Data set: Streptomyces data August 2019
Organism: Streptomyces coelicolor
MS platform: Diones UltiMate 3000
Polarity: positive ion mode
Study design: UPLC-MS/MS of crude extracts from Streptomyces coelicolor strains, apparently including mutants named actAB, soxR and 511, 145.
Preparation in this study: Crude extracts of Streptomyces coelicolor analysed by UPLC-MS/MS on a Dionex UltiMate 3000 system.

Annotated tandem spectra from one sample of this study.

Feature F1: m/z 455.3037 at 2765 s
135.055|17 / 190.097|13 / 191.105|14 / 196.206|53 C13H26N+ / 204.113|87 C11H14N3O+
205.097|162 C11H13N2O2+ / 206.093|999 C10H12N3O2+ / 206.190|73 C14H24N+ / 218.093|14 / 222.124|15
224.201|57 C14H26NO+ / 231.100|20 / 232.108|230 C12H14N3O2+ / 233.190|22 / 234.185|40 C15H24NO+
248.201|33 / 250.216|28 / 260.103|19 / 275.095|52 / 319.238|16
329.222|26 / 330.206|20 / 347.232|76 C20H31N2O3+ / 366.254|24 / 376.238|180 C24H30N3O+ (loss of C2H9NO2)
377.222|23 / 392.262|21 / 394.249|167 C24H32N3O2+ (loss of C2H7NO) / 409.300|24 / 419.284|14
420.265|41 C26H34N3O2+ (loss of H2O + NH3) / 421.250|17 / 427.308|21 / 437.292|437 C26H37N4O2+ (loss of H2O) / 438.276|204 C26H36N3O3+ (loss of NH3)
455.302|861 C26H39N4O3+ precursor
Interpretation: Composition C26H39N4O3+; not identified further. (p = 0.90)

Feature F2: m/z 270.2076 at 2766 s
55.019|14 / 57.071|83 C4H9+ / 71.086|38 C5H11+ / 81.071|26 C6H9+ / 83.086|25 C6H11+
85.066|178 C5H9O+ / 95.086|22 C7H11+ / 97.102|43 C7H13+ / 99.081|62 C6H11O+ / 101.024|76 C4H5O3+
107.050|13 / 107.086|32 C8H11+ / 109.102|20 C8H13+ / 111.045|17 C6H7O2+ / 119.086|27 C9H11+
133.065|15 / 133.102|31 C10H13+ / 137.096|34 C9H13O+ / 138.091|25 C8H12NO+ / 141.128|13
151.112|20 C10H15O+ / 152.107|21 C9H14NO+ / 153.127|22 C10H17O+ / 175.148|20 C13H19+ (loss of C2H9NO3) / 181.159|15
189.164|49 C14H21+ (loss of CH7NO3) / 198.185|418 C12H24NO+ (loss of C3H4O2) / 207.174|70 C14H23O+ (loss of CH5NO2) / 217.159|26 C15H21O+ (loss of 2 H2O + NH3) / 224.201|71 C14H26NO+ (loss of CH2O2)
225.185|171 C14H25O2+ (loss of CH3NO) / 234.185|17 / 235.169|60 C15H23O2+ (loss of H2O + NH3) / 252.196|97 C15H26NO2+ (loss of H2O) / 253.180|153 C15H25O3+ (loss of NH3)
270.206|999 C15H28NO3+ precursor
Interpretation: Composition C15H28NO3+; not identified further. (p = 1.00)

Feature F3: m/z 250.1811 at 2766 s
57.058|32 / 57.071|25 / 93.071|26 / 95.086|36 / 99.081|41 C6H11O+
108.082|39 / 109.102|25 / 110.061|26 / 121.065|24 / 124.077|39
134.061|111 C8H8NO+ / 135.081|78 C9H11O+ / 136.076|999 C8H10NO+ / 138.092|31 / 152.107|140 C9H14NO+ (loss of C6H10O)
153.128|29 / 161.071|26 / 162.092|36 / 163.076|106 C10H11O2+ (loss of C5H13N) / 167.143|72 C11H19O+ (loss of C4H5NO)
191.144|102 C13H19O+ (loss of C2H5NO) / 196.207|76 / 197.211|99 / 203.939|33 / 204.113|135
204.175|531 C14H22N+ (loss of CH2O2) / 205.116|199 / 205.160|116 C14H21O+ (loss of CH3NO) / 206.119|36 / 222.186|38
225.204|54 / 226.955|121 / 229.158|394 / 232.169|638 C15H22NO+ (loss of H2O) / 233.153|28
250.180|323 C15H24NO2+ precursor
Interpretation: Composition C15H24NO2+; not identified further. (p = 1.00)

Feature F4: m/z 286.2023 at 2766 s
55.019|47 C3H3O+ / 57.071|60 C4H9+ / 67.055|180 C5H7+ / 81.071|143 C6H9+ / 85.102|488 C6H13+
93.071|339 C7H9+ / 95.050|120 C6H7O+ / 95.086|294 C7H11+ / 101.024|321 C4H5O3+ / 109.102|56 C8H13+
113.097|999 C7H13O+ / 121.065|470 C8H9O+ / 122.061|56 C7H8NO+ / 131.086|111 C10H11+ / 131.107|112 C7H15O2+
135.081|120 C9H11O+ / 138.091|319 C8H12NO+ / 139.076|163 C8H11O2+ / 145.101|44 C11H13+ / 149.060|168 C9H9O2+
149.134|45 C11H17+ / 151.149|144 C11H19+ / 161.132|49 C12H17+ / 163.148|210 C12H19+ / 173.133|117 C13H17+
181.159|44 C12H21O+ / 187.148|212 C14H19+ (loss of CH9NO4) / 191.143|406 C13H19O+ (loss of C2H9NO3) / 205.159|655 C14H21O+ (loss of CH7NO3) / 209.155|49 C13H21O2+ (loss of C2H7NO2)
223.170|327 C14H23O2+ (loss of CH5NO2) / 232.170|185 C15H22NO+ (loss of 3 H2O) / 233.154|396 C15H21O2+ (loss of 2 H2O + NH3) / 250.180|331 C15H24NO2+ (loss of 2 H2O) / 251.164|610 C15H23O3+ (loss of H2O + NH3)
268.191|154 C15H26NO3+ (loss of H2O)
Interpretation: Composition C15H28NO4+; not identified further. (p = 1.00)

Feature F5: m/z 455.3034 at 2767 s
135.055|15 / 190.098|15 / 191.106|14 / 192.113|15 / 196.206|59 C13H26N+
204.113|96 C11H14N3O+ / 205.097|164 C11H13N2O2+ / 206.093|999 C10H12N3O2+ / 206.191|73 C14H24N+ / 218.093|13
224.201|65 C14H26NO+ / 231.100|16 / 232.108|262 C12H14N3O2+ / 233.190|28 / 234.185|43 C15H24NO+
248.201|28 / 250.216|31 / 260.103|20 / 275.095|77 / 329.221|26
330.208|31 / 347.233|79 C20H31N2O3+ / 366.254|24 / 376.238|206 C24H30N3O+ (loss of C2H9NO2) / 377.223|17
392.263|26 / 394.249|170 C24H32N3O2+ (loss of C2H7NO) / 409.299|29 / 420.265|33 / 421.251|16
427.306|20 / 437.292|444 C26H37N4O2+ (loss of H2O) / 438.276|215 C26H36N3O3+ (loss of NH3) / 455.302|929 C26H39N4O3+ precursor
Interpretation: Composition C26H39N4O3+; not identified further. (p = 0.90)

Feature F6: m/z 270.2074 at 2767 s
57.071|75 C4H9+ / 71.087|24 C5H11+ / 81.071|19 C6H9+ / 83.086|14 / 85.066|184 C5H9O+
95.086|16 C7H11+ / 97.102|23 C7H13+ / 99.081|37 C6H11O+ / 101.024|41 C4H5O3+ / 107.050|12
107.086|29 C8H11+ / 109.102|13 / 111.044|12 / 119.086|16 / 121.101|12
123.117|11 / 133.065|10 / 133.101|22 C10H13+ / 137.096|24 C9H13O+ / 138.092|13
151.112|23 C10H15O+ / 152.107|17 C9H14NO+ / 153.127|21 C10H17O+ / 175.148|12 / 181.159|12
189.164|43 C14H21+ (loss of CH7NO3) / 198.185|392 C12H24NO+ (loss of C3H4O2) / 207.174|56 C14H23O+ (loss of CH5NO2) / 217.159|24 C15H21O+ (loss of 2 H2O + NH3) / 224.201|76 C14H26NO+ (loss of CH2O2)
225.185|169 C14H25O2+ (loss of CH3NO) / 234.185|10 / 235.169|43 C15H23O2+ (loss of H2O + NH3) / 252.196|76 C15H26NO2+ (loss of H2O) / 253.180|136 C15H25O3+ (loss of NH3)
270.206|999 C15H28NO3+ precursor
Interpretation: Composition C15H28NO3+; not identified further. (p = 1.00)

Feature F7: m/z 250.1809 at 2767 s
57.058|24 / 67.055|20 / 71.087|51 C5H11+ / 93.071|20 / 95.086|68 C7H11+
96.045|24 / 99.081|29 / 108.081|66 C7H10N+ / 110.061|26 / 121.065|65 C8H9O+
134.061|73 C8H8NO+ / 134.096|22 / 135.081|67 C9H11O+ / 136.076|999 C8H10NO+ / 138.091|30
149.060|19 / 152.107|154 C9H14NO+ (loss of C6H10O) / 153.127|50 C10H17O+ (loss of C5H7NO) / 162.092|26 / 163.075|176 C10H11O2+ (loss of C5H13N)
167.143|94 C11H19O+ (loss of C4H5NO) / 191.143|79 C13H19O+ (loss of C2H5NO) / 196.206|27 / 197.209|47 / 204.114|119
204.175|528 C14H22N+ (loss of CH2O2) / 205.117|156 / 205.159|64 C14H21O+ (loss of CH3NO) / 206.119|56 / 222.185|50 C14H24NO+ (loss of CO)
225.205|56 / 226.953|30 / 229.158|216 / 232.170|616 C15H22NO+ (loss of H2O) / 233.154|30
250.180|307 C15H24NO2+ precursor
Interpretation: Composition C15H24NO2+; not identified further. (p = 1.00)

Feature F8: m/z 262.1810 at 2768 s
57.902|15 / 60.045|24 / 64.990|17 / 67.055|21 / 75.934|15
91.055|26 / 95.086|20 / 96.045|128 C5H6NO+ / 98.061|24 / 105.070|39 C8H9+
107.086|63 C8H11+ / 110.061|42 C6H8NO+ / 111.130|16 / 122.060|73 C7H8NO+ / 131.085|25
147.117|157 C11H15+ / 150.092|32 C9H12NO+ / 159.117|31 C12H15+ / 161.134|18 / 162.092|32 C10H12NO+
165.128|31 C11H17O+ (loss of C5H7NO) / 173.133|39 C13H17+ (loss of C3H7NO2) / 175.148|33 C13H19+ (loss of C3H5NO2) / 203.143|747 C14H19O+ (loss of C2H5NO) / 207.039|17
216.174|25 / 220.170|289 C14H22NO+ (loss of C2H2O) / 234.164|30 / 234.186|396 C15H24NO+ (loss of CO) / 244.169|157 C16H22NO+ (loss of H2O)
262.180|999 C16H24NO2+ precursor
Interpretation: Composition C16H24NO2+; not identified further. (p = 0.98)

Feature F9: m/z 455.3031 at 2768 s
135.056|12 / 190.098|14 / 191.105|15 / 192.113|14 / 196.206|50 C13H26N+
204.113|88 C11H14N3O+ / 205.097|160 C11H13N2O2+ / 206.093|999 C10H12N3O2+ / 206.191|68 C14H24N+ / 218.093|14
222.124|14 / 224.201|50 C14H26NO+ / 232.108|249 C12H14N3O2+ / 233.190|19 / 234.185|53 C15H24NO+
248.201|35 / 250.217|26 / 260.103|20 / 275.094|86 / 319.240|15
329.222|28 / 330.205|21 / 347.232|81 C20H31N2O3+ / 366.253|28 / 376.238|181 C24H30N3O+ (loss of C2H9NO2)
377.223|20 / 392.259|21 / 394.249|154 C24H32N3O2+ (loss of C2H7NO) / 409.298|25 / 410.281|16
420.263|35 / 421.250|15 / 427.306|16 / 437.292|445 C26H37N4O2+ (loss of H2O) / 438.276|210 C26H36N3O3+ (loss of NH3)
455.302|881 C26H39N4O3+ precursor
Interpretation: Composition C26H39N4O3+; not identified further. (p = 0.90)

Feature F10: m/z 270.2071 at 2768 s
57.071|72 C4H9+ / 67.055|9 / 71.087|16 / 79.055|9 / 81.071|13
83.086|11 / 85.066|161 C5H9O+ / 95.086|17 C7H11+ / 97.102|20 C7H13+ / 99.081|17 C6H11O+
101.024|25 C4H5O3+ / 107.050|12 / 107.086|26 C8H11+ / 109.102|15 / 111.045|13
113.097|8 / 119.086|12 / 123.117|12 / 133.065|9 / 133.101|18 C10H13+
137.096|17 C9H13O+ / 151.112|24 C10H15O+ / 152.107|20 C9H14NO+ / 153.127|20 C10H17O+ / 175.149|10
181.158|14 / 189.164|43 C14H21+ (loss of CH7NO3) / 198.185|397 C12H24NO+ (loss of C3H4O2) / 207.174|55 C14H23O+ (loss of CH5NO2) / 217.159|14
224.201|76 C14H26NO+ (loss of CH2O2) / 225.185|158 C14H25O2+ (loss of CH3NO) / 235.169|29 C15H23O2+ (loss of H2O + NH3) / 252.196|74 C15H26NO2+ (loss of H2O) / 253.180|133 C15H25O3+ (loss of NH3)
270.206|999 C15H28NO3+ precursor
Interpretation: Composition C15H28NO3+; not identified further. (p = 1.00)

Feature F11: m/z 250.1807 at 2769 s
71.086|57 C5H11+ / 81.071|21 / 84.045|18 / 93.070|40 / 95.086|58 C7H11+
96.045|54 C5H6NO+ / 98.024|44 C4H4NO2+ / 98.061|15 / 99.081|45 C6H11O+ / 108.081|49 C7H10N+
121.065|20 / 124.076|40 / 134.060|82 C8H8NO+ / 134.097|16 / 135.081|58 C9H11O+
136.076|999 C8H10NO+ / 138.092|16 / 149.061|17 / 149.133|21 / 152.107|141 C9H14NO+ (loss of C6H10O)
153.128|68 C10H17O+ (loss of C5H7NO) / 163.076|129 C10H11O2+ (loss of C5H13N) / 167.143|75 C11H19O+ (loss of C4H5NO) / 187.149|16 / 191.143|45 C13H19O+ (loss of C2H5NO)
198.214|17 / 204.113|52 / 204.175|529 C14H22N+ (loss of CH2O2) / 205.117|72 / 205.159|58 C14H21O+ (loss of CH3NO)
206.119|20 / 222.186|42 C14H24NO+ (loss of CO) / 229.157|130 / 232.170|591 C15H22NO+ (loss of H2O) / 233.154|17
250.180|243 C15H24NO2+ precursor
Interpretation: Composition C15H24NO2+; not identified further. (p = 0.99)

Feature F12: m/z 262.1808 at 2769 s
53.055|16 / 60.045|24 / 66.961|14 / 81.071|27 C6H9+ / 91.055|24
96.045|125 C5H6NO+ / 98.061|32 C5H8NO+ / 105.071|30 C8H9+ / 107.086|38 C8H11+ / 110.060|43 C6H8NO+
122.060|35 C7H8NO+ / 144.153|21 / 147.117|161 C11H15+ / 159.117|29 C12H15+ / 162.091|22
164.107|26 / 173.133|42 C13H17+ (loss of C3H7NO2) / 175.148|26 / 199.149|30 C15H19+ (loss of CH5NO2) / 203.143|667 C14H19O+ (loss of C2H5NO)
204.139|39 C13H18NO+ (loss of C3H6O) / 220.169|223 C14H22NO+ (loss of C2H2O) / 234.186|310 C15H24NO+ (loss of CO) / 244.169|143 C16H22NO+ (loss of H2O) / 245.153|33 C16H21O2+ (loss of NH3)
262.180|999 C16H24NO2+ precursor
Interpretation: Composition C16H24NO2+; not identified further. (p = 0.98)

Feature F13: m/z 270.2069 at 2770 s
57.071|71 C4H9+ / 71.086|8 / 79.055|9 / 81.071|13 / 83.050|8
83.086|9 / 85.066|166 C5H9O+ / 95.086|14 / 97.102|14 / 99.081|17
101.024|18 C4H5O3+ / 107.050|11 / 107.086|35 C8H11+ / 109.102|15 / 111.044|12
119.086|11 / 123.117|13 / 133.065|9 / 133.101|16 / 137.097|12
151.112|21 C10H15O+ / 152.107|17 / 153.128|24 C10H17O+ / 180.175|9 / 181.159|9
189.164|47 C14H21+ (loss of CH7NO3) / 198.185|424 C12H24NO+ (loss of C3H4O2) / 207.174|45 C14H23O+ (loss of CH5NO2) / 217.159|19 C15H21O+ (loss of 2 H2O + NH3) / 224.201|74 C14H26NO+ (loss of CH2O2)
225.185|177 C14H25O2+ (loss of CH3NO) / 234.184|9 / 235.169|27 C15H23O2+ (loss of H2O + NH3) / 252.196|74 C15H26NO2+ (loss of H2O) / 253.180|146 C15H25O3+ (loss of NH3)
270.206|999 C15H28NO3+ precursor
Interpretation: Composition C15H28NO3+; not identified further. (p = 1.00)

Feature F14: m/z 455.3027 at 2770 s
135.055|16 / 191.106|16 / 196.206|58 C13H26N+ / 204.113|95 C11H14N3O+ / 205.097|161 C11H13N2O2+
206.093|999 C10H12N3O2+ / 206.191|71 C14H24N+ / 222.124|16 / 224.201|55 C14H26NO+ / 231.100|17
232.108|243 C12H14N3O2+ / 233.190|24 / 234.185|40 / 239.117|14 / 248.200|29
250.217|24 / 260.103|26 / 275.094|130 / 329.221|30 / 330.206|29
347.233|96 C20H31N2O3+ / 366.254|28 / 376.238|207 C24H30N3O+ (loss of C2H9NO2) / 377.221|27 / 392.263|27
394.249|180 C24H32N3O2+ (loss of C2H7NO) / 409.297|29 / 410.280|16 / 420.264|36 / 421.248|17
427.307|22 / 437.292|459 C26H37N4O2+ (loss of H2O) / 438.276|215 C26H36N3O3+ (loss of NH3) / 455.302|938 C26H39N4O3+ precursor
Interpretation: Composition C26H39N4O3+; not identified further. (p = 0.90)

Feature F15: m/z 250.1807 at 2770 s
57.058|13 / 71.087|45 C5H11+ / 81.071|32 / 93.071|16 / 95.086|38
96.045|40 C5H6NO+ / 99.081|57 C6H11O+ / 108.081|63 C7H10N+ / 110.060|17 / 121.065|15
122.061|14 / 124.076|27 / 134.060|82 C8H8NO+ / 134.097|40 / 135.081|65 C9H11O+
136.076|999 C8H10NO+ / 138.092|16 / 149.132|14 / 152.107|142 C9H14NO+ (loss of C6H10O) / 153.128|57 C10H17O+ (loss of C5H7NO)
162.091|36 / 163.076|142 C10H11O2+ (loss of C5H13N) / 167.143|84 C11H19O+ (loss of C4H5NO) / 187.149|24 / 191.144|30
196.206|14 / 197.210|30 / 204.113|55 / 204.175|523 C14H22N+ (loss of CH2O2) / 205.117|45
205.159|39 / 206.120|17 / 222.185|60 C14H24NO+ (loss of CO) / 229.158|75 / 232.170|616 C15H22NO+ (loss of H2O)
250.180|252 C15H24NO2+ precursor
Interpretation: Composition C15H24NO2+; not identified further. (p = 0.99)

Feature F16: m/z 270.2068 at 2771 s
57.071|60 C4H9+ / 67.055|9 / 71.086|8 / 81.071|15 / 83.086|8
85.066|175 C5H9O+ / 91.055|9 / 95.086|13 / 97.102|13 / 99.081|8
101.024|15 / 107.050|12 / 107.086|29 C8H11+ / 109.102|14 / 111.044|14
119.086|8 / 123.117|13 / 125.096|9 / 133.065|8 / 133.101|22 C10H13+
151.112|22 C10H15O+ / 152.107|20 C9H14NO+ / 153.127|21 C10H17O+ / 180.175|11 / 181.158|16
189.164|38 C14H21+ (loss of CH7NO3) / 198.185|413 C12H24NO+ (loss of C3H4O2) / 207.174|42 C14H23O+ (loss of CH5NO2) / 217.158|14 / 224.201|81 C14H26NO+ (loss of CH2O2)
225.185|197 C14H25O2+ (loss of CH3NO) / 235.169|26 C15H23O2+ (loss of H2O + NH3) / 242.211|9 / 252.196|66 C15H26NO2+ (loss of H2O) / 253.180|150 C15H25O3+ (loss of NH3)
270.206|999 C15H28NO3+ precursor
Interpretation: Composition C15H28NO3+; not identified further. (p = 1.00)

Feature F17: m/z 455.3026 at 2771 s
190.098|16 / 191.106|18 / 196.206|50 C13H26N+ / 204.113|81 C11H14N3O+ / 205.097|156 C11H13N2O2+
206.093|999 C10H12N3O2+ / 206.190|67 C14H24N+ / 218.093|10 / 224.201|55 C14H26NO+ / 231.101|18
232.108|250 C12H14N3O2+ / 233.190|21 / 234.185|39 / 248.200|31 / 250.217|24
275.094|112 / 319.238|21 / 329.224|27 / 330.207|26 / 347.233|79 C20H31N2O3+
366.254|21 / 376.238|207 C24H30N3O+ (loss of C2H9NO2) / 377.223|17 / 392.260|19 / 394.249|180 C24H32N3O2+ (loss of C2H7NO)
409.297|36 / 410.279|17 / 420.268|35 / 421.249|22 / 437.292|414 C26H37N4O2+ (loss of H2O)
438.276|213 C26H36N3O3+ (loss of NH3) / 455.302|832 C26H39N4O3+ precursor
Interpretation: Composition C26H39N4O3+; not identified further. (p = 0.90)

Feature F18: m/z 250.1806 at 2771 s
57.058|25 / 67.055|13 / 71.086|46 C5H11+ / 81.071|24 / 84.045|22
93.071|26 / 95.086|47 C7H11+ / 96.045|42 C5H6NO+ / 98.024|39 / 99.081|44 C6H11O+
108.081|59 C7H10N+ / 110.061|14 / 124.076|38 / 134.060|83 C8H8NO+ / 134.097|40
135.080|60 C9H11O+ / 136.076|999 C8H10NO+ / 149.060|24 / 149.133|14 / 151.148|11
152.107|143 C9H14NO+ (loss of C6H10O) / 153.128|57 C10H17O+ (loss of C5H7NO) / 162.091|33 / 163.075|123 C10H11O2+ (loss of C5H13N) / 167.143|92 C11H19O+ (loss of C4H5NO)
187.148|23 / 197.210|14 / 204.114|59 / 204.175|519 C14H22N+ (loss of CH2O2) / 205.117|62
205.159|32 / 206.119|28 / 222.185|49 C14H24NO+ (loss of CO) / 229.158|107 / 232.170|601 C15H22NO+ (loss of H2O)
250.180|224 C15H24NO2+ precursor
Interpretation: Composition C15H24NO2+; not identified further. (p = 0.99)
